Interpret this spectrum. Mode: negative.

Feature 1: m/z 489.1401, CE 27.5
strong (>30%): 93.035 [C6H5O-] 137.025 [C7H5O3-] 163.040 [C9H7O3-] 179.035 [C9H7O4-] 419.135 [C21H23O9- (loss of C3H2O2)]
medium (5-30%): 87.009 [C3H3O3-] 119.050 [C8H7O-] 151.040 [C8H7O3-] 177.056 [C10H9O3-] 489.143 [precursor]
Assignment: Likely formula C24H26O11 ([M-H]-, ion C24H25O11-). Confidence 0.98.
